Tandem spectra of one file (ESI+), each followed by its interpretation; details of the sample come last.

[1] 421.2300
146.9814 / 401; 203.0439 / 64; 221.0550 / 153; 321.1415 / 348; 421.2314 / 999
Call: Likely formula C18H39O7P ([M+Na]+, ion C18H39NaO7P+). Class: Organic phosphoric acids and derivatives. Confidence 1.00. RT = 6.5 min.
Peak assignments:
- 146.9814 C2H5NaO4P+
- 203.0439 C6H13NaO4P+
- 221.0550 C6H15NaO5P+
- 421.2314 C18H39NaO7P+ (precursor)
Candidates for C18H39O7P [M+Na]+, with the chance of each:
- Tri(butoxyethyl)phosphate, CCCCOCCOP(=O)(OCCOCCCC)OCCOCCCC 0.17
- other 0.83

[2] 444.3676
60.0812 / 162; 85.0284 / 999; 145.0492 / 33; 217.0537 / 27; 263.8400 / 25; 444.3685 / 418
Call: Level 3: CAR 18:0;O | C25H49NO5 | [M+H]+. RT = 6.5 min.
Peak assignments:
- 60.0812 C3H10N+
- 85.0284 C4H5O2+
- 444.3685 C25H50NO5+ (precursor)

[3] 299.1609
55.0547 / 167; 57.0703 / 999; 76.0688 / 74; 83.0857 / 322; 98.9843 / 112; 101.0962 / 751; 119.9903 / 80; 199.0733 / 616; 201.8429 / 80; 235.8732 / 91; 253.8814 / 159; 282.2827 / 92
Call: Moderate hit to Bis(2-butoxyethyl) hydrogen phosphate, CCCCOCCOP(=O)(O)OCCOCCCC; C12H27O6P as [M+H]+. The formula is firmer than the structure. RT = 6.5 min.
Peak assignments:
- 55.0547 C4H7+
- 57.0703 C4H9+
- 83.0857 C6H11+
- 98.9843 H4O4P+
- 101.0962 C6H13O+
- 199.0733 C6H16O5P+

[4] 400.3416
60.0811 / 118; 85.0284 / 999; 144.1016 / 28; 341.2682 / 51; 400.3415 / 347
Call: Composition C23H46NO4+; not identified further. Class: Fatty Acyls. Confidence 1.00. RT = 6.6 min.
Peak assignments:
- 60.0811 C3H10N+
- 85.0284 C4H5O2+
- 341.2682 C20H37O4+ (C3H9N lost)
- 400.3415 C23H46NO4+ (precursor)

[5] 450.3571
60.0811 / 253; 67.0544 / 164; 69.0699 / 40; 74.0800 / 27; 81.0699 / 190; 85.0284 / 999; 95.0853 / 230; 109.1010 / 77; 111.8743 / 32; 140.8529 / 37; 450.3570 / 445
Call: Composition C27H48NO4+; not identified further. Class: Fatty Acyls. Confidence 1.00. RT = 6.6 min.
Peak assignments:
- 60.0811 C3H10N+
- 67.0544 C5H7+
- 81.0699 C6H9+
- 85.0284 C4H5O2+
- 95.0853 C7H11+
- 109.1010 C8H13+
- 450.3570 C27H48NO4+ (precursor)

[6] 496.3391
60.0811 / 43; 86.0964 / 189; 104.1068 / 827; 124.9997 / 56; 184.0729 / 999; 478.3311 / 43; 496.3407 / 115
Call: LPC 16:0, C24H50NO7P, [M+H]+; lysophosphatidylcholine by its class-specific fragments. RT = 6.6 min.
Peak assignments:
- 60.0811 C3H10N+
- 86.0964 C5H12N+
- 104.1068 C5H14NO+
- 124.9997 C2H6O4P+
- 184.0729 C5H15NO4P+
- 496.3407 C24H51NO7P+ (precursor)

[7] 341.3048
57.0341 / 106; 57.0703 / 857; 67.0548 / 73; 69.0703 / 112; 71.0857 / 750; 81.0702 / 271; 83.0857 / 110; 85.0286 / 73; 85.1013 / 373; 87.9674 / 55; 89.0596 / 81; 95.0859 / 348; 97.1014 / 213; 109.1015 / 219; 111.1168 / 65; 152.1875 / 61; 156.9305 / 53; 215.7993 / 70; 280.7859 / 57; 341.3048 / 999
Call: Composition C21H41O3+; not identified further. Class: Glycerolipids. Confidence 1.00. RT = 6.6 min.
Peak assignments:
- 57.0341 C3H5O+
- 57.0703 C4H9+
- 67.0548 C5H7+
- 69.0703 C5H9+
- 71.0857 C5H11+
- 81.0702 C6H9+
- 83.0857 C6H11+
- 85.0286 C4H5O2+
- 85.1013 C6H13+
- 95.0859 C7H11+
- 97.1014 C7H13+
- 109.1015 C8H13+
- 111.1168 C8H15+
- 341.3048 C21H41O3+ (precursor)

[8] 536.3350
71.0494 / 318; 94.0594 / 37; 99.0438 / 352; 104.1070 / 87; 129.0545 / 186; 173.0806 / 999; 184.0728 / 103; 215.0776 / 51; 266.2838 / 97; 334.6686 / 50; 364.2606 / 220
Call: Composition C26H51NO8P+; not identified further. Class: Glycerophospholipids. Confidence 0.98. RT = 6.7 min.
Peak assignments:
- 71.0494 C4H7O+
- 99.0438 C5H7O2+
- 104.1070 C5H14NO+
- 129.0545 C6H9O3+
- 173.0806 C8H13O4+
- 184.0728 C5H15NO4P+
- 266.2838 C18H36N+
- 364.2606 C18H39NO4P+

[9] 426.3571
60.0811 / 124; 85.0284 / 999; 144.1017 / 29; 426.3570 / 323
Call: Composition C25H48NO4+; not identified further. Class: Fatty Acyls. Confidence 1.00. RT = 6.8 min.
Peak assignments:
- 60.0811 C3H10N+
- 85.0284 C4H5O2+
- 426.3570 C25H48NO4+ (precursor)

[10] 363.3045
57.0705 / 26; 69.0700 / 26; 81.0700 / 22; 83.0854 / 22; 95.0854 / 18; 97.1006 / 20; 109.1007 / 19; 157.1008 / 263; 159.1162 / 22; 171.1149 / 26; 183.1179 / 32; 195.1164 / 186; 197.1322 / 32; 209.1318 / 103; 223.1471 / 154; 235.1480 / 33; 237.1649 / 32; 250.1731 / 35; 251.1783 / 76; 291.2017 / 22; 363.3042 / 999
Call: Composition C27H39+; not identified further. Confidence 0.91. RT = 6.8 min.
Peak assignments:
- 57.0705 C4H9+
- 69.0700 C5H9+
- 81.0700 C6H9+
- 83.0854 C6H11+
- 95.0854 C7H11+
- 97.1006 C7H13+
- 109.1007 C8H13+
- 157.1008 C12H13+
- 159.1162 C12H15+
- 195.1164 C15H15+
- 197.1322 C15H17+
- 209.1318 C16H17+
- 223.1471 C17H19+
- 235.1480 C18H19+
- 251.1783 C19H23+
- 363.3042 C27H39+ (precursor)

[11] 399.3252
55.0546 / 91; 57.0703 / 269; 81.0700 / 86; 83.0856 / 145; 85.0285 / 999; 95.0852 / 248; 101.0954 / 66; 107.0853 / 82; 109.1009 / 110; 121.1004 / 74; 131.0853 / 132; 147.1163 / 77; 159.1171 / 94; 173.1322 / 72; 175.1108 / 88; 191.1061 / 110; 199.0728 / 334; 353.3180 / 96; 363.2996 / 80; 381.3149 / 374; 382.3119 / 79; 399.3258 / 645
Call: Composition C27H43O2+; not identified further. Confidence 0.96. RT = 6.8 min.
Peak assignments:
- 55.0546 C4H7+
- 57.0703 C4H9+
- 81.0700 C6H9+
- 83.0856 C6H11+
- 85.0285 C4H5O2+
- 95.0852 C7H11+
- 101.0954 C6H13O+
- 107.0853 C8H11+
- 109.1009 C8H13+
- 121.1004 C9H13+
- 131.0853 C10H11+
- 147.1163 C11H15+
- 159.1171 C12H15+
- 173.1322 C13H17+
- 175.1108 C12H15O+
- 191.1061 C12H15O2+
- 381.3149 C27H41O+ (H2O lost)
- 399.3258 C27H43O2+ (precursor)
Candidates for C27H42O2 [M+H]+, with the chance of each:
- CC(C)CCCC(C)C1CCC2C3C(C=O)=C4CC(=O)CCC4(C)C3CCC12C 0.05
- CC(C)CCCC(C)C1CCC2C3C(O)=CC4=CC(=O)CCC4(C)C3CCC12C 0.04
- CC(C)CCCC(C)C1CCC2C3=CC(=O)C4(O)CC=CCC4(C)C3CCC21C (in silico) 0.03
- CC(C)CCCC(C)C1CCC2C3=CC(=O)C4CC(=O)CCC4(C)C3CCC21C (in silico) 0.03
- other 0.85

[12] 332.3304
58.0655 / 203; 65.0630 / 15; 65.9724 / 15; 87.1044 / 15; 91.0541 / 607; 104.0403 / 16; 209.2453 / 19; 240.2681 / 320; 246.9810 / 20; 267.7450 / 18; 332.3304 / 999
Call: Composition C23H42N+; not identified further. Class: Benzene and substituted derivatives. Confidence 1.00. RT = 6.8 min.
Peak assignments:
- 58.0655 C3H8N+
- 91.0541 C7H7+
- 240.2681 C16H34N+ (C7H8 lost)
- 332.3304 C23H42N+ (precursor)

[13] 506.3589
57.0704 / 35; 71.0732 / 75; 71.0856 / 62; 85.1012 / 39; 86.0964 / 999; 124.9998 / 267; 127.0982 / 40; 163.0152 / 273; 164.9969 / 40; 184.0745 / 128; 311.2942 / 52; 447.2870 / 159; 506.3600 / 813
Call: Composition C26H53NO6P+; not identified further. Class: Glycerophospholipids. Confidence 1.00. RT = 6.8 min.
Peak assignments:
- 71.0856 C5H11+
- 86.0964 C5H12N+
- 124.9998 C2H6O4P+
- 163.0152 C5H8O4P+
- 311.2942 C20H39O2+
- 447.2870 C23H44O6P+ (C3H9N lost)
- 506.3600 C26H53NO6P+ (precursor)

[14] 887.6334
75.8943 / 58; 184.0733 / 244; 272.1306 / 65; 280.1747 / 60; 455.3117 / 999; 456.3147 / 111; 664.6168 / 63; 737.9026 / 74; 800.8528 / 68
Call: No annotation. RT = 6.9 min

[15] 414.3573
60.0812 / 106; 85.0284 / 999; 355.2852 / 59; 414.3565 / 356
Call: Lipid: CAR 17:0 (C24H47NO4, [M+H]+). RT = 6.9 min.
Peak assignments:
- 60.0812 C3H10N+
- 85.0284 C4H5O2+
- 355.2852 C21H39O4+ (C3H9N lost)
- 414.3565 C24H48NO4+ (precursor)

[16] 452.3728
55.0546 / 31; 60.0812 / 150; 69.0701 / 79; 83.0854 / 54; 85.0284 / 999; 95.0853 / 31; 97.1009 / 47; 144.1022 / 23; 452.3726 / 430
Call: Composition C27H50NO4+; not identified further. Class: Fatty Acyls. Confidence 1.00. RT = 6.9 min.
Peak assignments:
- 60.0812 C3H10N+
- 69.0701 C5H9+
- 83.0854 C6H11+
- 85.0284 C4H5O2+
- 97.1009 C7H13+
- 452.3726 C27H50NO4+ (precursor)

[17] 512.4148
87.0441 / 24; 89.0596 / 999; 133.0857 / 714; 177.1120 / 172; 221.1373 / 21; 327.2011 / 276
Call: Likely formula C26H54O8 ([M+NH4]+, ion C26H58NO8+). Class: Organooxygen compounds. Confidence 0.96. RT = 7.0 min.
Peak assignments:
- 89.0596 C4H9O2+
- 133.0857 C6H13O3+
- 177.1120 C8H17O4+
- 327.2011 C14H31O8+
Candidates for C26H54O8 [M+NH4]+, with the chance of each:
- Dodecylheptaglycol, CCCCCCCCCCCCOCCOCCOCCOCCOCCOCCOCCO 0.30
- CCCCCCCCCCC(C)OCCOCCOCCOCCOCCOCCOCCO (in silico) 0.05
- other 0.65

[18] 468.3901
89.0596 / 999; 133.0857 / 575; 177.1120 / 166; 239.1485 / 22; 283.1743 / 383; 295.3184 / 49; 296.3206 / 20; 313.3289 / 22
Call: Likely formula C24H50O7 ([M+NH4]+, ion C24H54NO7+). Class: Organooxygen compounds. Confidence 0.90. RT = 7.0 min.
Peak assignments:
- 283.1743 C12H27O7+
Candidates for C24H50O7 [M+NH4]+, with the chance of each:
- Hexaethylene glycol monododecyl ether, CCCCCCCCCCCCOCCOCCOCCOCCOCCOCCO 0.15
- CCCCCCCCCCC(C)OCCOCCOCCOCCOCCOCCO (in silico) 0.05
- CCCCCCCC(CCCC)OCCOCCOCCOCCOCCOCCO 0.04
- other 0.76

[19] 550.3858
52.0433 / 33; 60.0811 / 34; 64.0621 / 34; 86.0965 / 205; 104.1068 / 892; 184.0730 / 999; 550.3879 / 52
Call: Level 3: LPC 20:1 | C28H56NO7P | [M+H]+. RT = 7.0 min.
Peak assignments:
- 86.0965 C5H12N+
- 104.1068 C5H14NO+
- 184.0730 C5H15NO4P+
- 550.3879 C28H57NO7P+ (precursor)

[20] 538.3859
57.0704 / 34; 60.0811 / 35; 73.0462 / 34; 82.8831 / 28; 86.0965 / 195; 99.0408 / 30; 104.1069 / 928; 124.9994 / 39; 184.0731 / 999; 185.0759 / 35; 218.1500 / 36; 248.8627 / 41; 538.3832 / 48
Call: Level 3: LPC 19:0 | C27H56NO7P | [M+H]+. RT = 7.1 min.
Peak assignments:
- 86.0965 C5H12N+
- 104.1069 C5H14NO+
- 184.0731 C5H15NO4P+
- 538.3832 C27H57NO7P+ (precursor)

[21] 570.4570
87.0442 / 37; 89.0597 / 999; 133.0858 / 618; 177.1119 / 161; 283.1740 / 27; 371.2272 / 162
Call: Likely formula C29H60O9 ([M+NH4]+, ion C29H64NO9+). Class: Organooxygen compounds. Confidence 0.96. RT = 7.3 min.
Peak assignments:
- 89.0597 C4H9O2+
- 133.0858 C6H13O3+
- 177.1119 C8H17O4+
- 371.2272 C16H35O9+
Candidates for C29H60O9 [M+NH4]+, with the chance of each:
- CCCCCCCCCCCC(C)OCCOCCOCCOCCOCCOCCOCCOCCO 0.26
- CCCCCCCCCCCCCOCCOCCOCCOCCOCCOCCOCCOCCO 0.14
- CCCCCCCCCCC(CC)OCCOCCOCCOCCOCCOCCOCCOCCO (in silico) 0.04
- CCCCCCC(CCCCCC)OCCOCCOCCOCCOCCOCCOCCOCCO (in silico) 0.03
- other 0.53

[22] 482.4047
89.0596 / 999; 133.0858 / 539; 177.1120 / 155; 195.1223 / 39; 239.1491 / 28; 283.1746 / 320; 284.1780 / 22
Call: Likely formula C25H52O7 ([M+NH4]+, ion C25H56NO7+). Class: Organooxygen compounds. Confidence 0.93. RT = 7.3 min.
Peak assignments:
- 283.1746 C12H27O7+
Candidates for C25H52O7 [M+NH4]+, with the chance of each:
- CCCCCCCCCCCCCOCCOCCOCCOCCOCCOCCO 0.28
- CCCCCCCCCCCC(C)OCCOCCOCCOCCOCCOCCO (in silico) 0.06
- other 0.66

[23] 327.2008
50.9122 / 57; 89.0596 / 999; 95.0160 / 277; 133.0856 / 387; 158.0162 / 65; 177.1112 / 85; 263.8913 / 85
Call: [M+H]+ of C14H30O8: heptaethylene glycol, OCCOCCOCCOCCOCCOCCOCCO. Confidence 0.96. RT = 7.3 min.
Peak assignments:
- 89.0596 C4H9O2+ (piece *CCOCCO)
- 133.0856 C6H13O3+ (piece *CCOCCOCCO)
- 177.1112 C8H17O4+ (piece *CCOCCOCCOCCO)
Candidates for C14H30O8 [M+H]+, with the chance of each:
- heptaethylene glycol, OCCOCCOCCOCCOCCOCCOCCO 0.96
- other 0.04

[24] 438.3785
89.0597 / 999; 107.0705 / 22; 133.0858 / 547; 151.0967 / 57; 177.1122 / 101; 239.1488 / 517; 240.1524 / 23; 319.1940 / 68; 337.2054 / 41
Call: Likely formula C23H48O6 ([M+NH4]+, ion C23H52NO6+). Class: Organooxygen compounds. Confidence 0.97. RT = 7.4 min.
Peak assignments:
- 151.0967 C6H15O4+
- 239.1488 C10H23O6+
Candidates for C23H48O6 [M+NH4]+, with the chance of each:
- 2-[2-[2-[2-(2-tridecoxyethoxy)ethoxy]ethoxy]ethoxy]ethanol, CCCCCCCCCCCCCOCCOCCOCCOCCOCCO 0.14
- CCCCCCCCCCCC(C)OCCOCCOCCOCCOCCO (in silico) 0.09
- CCCCCCCC(CCCCC)OCCOCCOCCOCCOCCO 0.03
- other 0.74

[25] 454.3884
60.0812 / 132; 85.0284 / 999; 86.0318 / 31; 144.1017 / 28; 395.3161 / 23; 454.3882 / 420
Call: Fragments are those of a acylcarnitine. Mass fits CAR 20:1, C27H51NO4, as [M+H]+. Double-bond position and branching are not determined. RT = 7.4 min.
Peak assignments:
- 60.0812 C3H10N+
- 85.0284 C4H5O2+
- 454.3882 C27H52NO4+ (precursor)

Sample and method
Organism or sample type: Mus musculus
Acquired on: Q Exactive
This injection: method: C18 reverse phase, positive ESI, Q Exactive; sex: female; material: bladder; extract: methanol-water (1:1)
Dataset: ABX 3D Mouse Plates 17-21
